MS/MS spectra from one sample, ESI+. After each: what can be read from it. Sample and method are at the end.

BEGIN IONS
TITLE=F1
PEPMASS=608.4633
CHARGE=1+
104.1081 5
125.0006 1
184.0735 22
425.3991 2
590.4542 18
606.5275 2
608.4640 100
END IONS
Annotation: Fragments are those of a lysophosphatidylcholine. Mass fits LPC 24:0, C32H66NO7P, as [M+H]+. Eluted at 314 s.

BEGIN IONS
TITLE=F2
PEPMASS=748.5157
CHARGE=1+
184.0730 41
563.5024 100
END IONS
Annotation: Likely formula C39H74NO10P ([M+H]+, ion C39H75NO10P+). Eluted at 323 s.

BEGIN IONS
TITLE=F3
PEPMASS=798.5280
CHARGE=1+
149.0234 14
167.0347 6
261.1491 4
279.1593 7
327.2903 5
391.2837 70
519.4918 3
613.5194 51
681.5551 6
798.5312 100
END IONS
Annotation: Peaks explained: 613.5194 C40H69O4+, 391.2837 C24H39O4+. Level 3: PS 37:4 | C43H76NO10P | [M+H]+. Sum composition; the individual chains are not resolved. Eluted at 333 s.

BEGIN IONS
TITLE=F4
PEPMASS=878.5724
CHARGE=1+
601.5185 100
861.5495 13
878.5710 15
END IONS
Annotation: Likely formula C45H81O13P ([M+NH4]+, ion C45H85NO13P+). Eluted at 316 s.

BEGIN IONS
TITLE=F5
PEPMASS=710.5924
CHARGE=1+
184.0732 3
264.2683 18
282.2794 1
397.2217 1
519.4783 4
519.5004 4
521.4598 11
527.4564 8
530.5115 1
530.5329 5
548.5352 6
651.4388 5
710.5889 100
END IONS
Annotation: Likely formula C42H81NO8 ([M+H-H2O]+, ion C42H80NO7+). Eluted at 328 s.

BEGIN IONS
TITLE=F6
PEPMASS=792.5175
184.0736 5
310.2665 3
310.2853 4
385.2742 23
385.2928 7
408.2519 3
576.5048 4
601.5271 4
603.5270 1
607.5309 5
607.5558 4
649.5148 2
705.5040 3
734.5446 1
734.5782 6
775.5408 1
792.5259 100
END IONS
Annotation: Not annotated. Eluted at 321 s.

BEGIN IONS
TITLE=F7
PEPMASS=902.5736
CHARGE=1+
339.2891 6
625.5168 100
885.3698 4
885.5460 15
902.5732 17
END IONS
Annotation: Fragments: 885.5460 C47H82O13P+, 339.2891 C21H39O3+. [M+NH4]+ of PI 38:5, C47H81O13P (rule-based lipid annotation). Only the total of carbons and double bonds is known. Eluted at 313 s.

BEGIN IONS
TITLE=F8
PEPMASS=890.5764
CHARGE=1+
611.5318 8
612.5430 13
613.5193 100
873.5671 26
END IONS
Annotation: Lipid: PI 37:4 (C46H81O13P, [M+NH4]+). Eluted at 329 s.

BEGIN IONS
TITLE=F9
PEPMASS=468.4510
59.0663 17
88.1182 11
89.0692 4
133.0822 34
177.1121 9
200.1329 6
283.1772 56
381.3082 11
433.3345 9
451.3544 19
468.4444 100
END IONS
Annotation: No confident match or formula. Eluted at 312 s.

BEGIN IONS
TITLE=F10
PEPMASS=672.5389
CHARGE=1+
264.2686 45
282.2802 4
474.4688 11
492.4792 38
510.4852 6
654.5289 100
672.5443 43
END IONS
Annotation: hexosylceramide; HexCer 18:1;O2/14:0; C38H73NO8; [M+H]+. Double-bond positions are not determined. Eluted at 325 s.

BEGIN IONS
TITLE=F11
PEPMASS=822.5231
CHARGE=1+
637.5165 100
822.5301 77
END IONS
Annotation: [M+H]+ of PS 39:6, C45H76NO10P (rule-based lipid annotation). Sum composition; the individual chains are not resolved. Eluted at 326 s.

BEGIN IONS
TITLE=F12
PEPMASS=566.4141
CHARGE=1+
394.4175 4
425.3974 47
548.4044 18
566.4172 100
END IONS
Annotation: [M+H]+ of LPE 24:0, C29H60NO7P (rule-based lipid annotation). Eluted at 314 s.

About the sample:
Sample origin: Mus musculus
Health: diabetic
Enos background: +/+
Material: sciatic nerve
Genotype: db/db
Dataset: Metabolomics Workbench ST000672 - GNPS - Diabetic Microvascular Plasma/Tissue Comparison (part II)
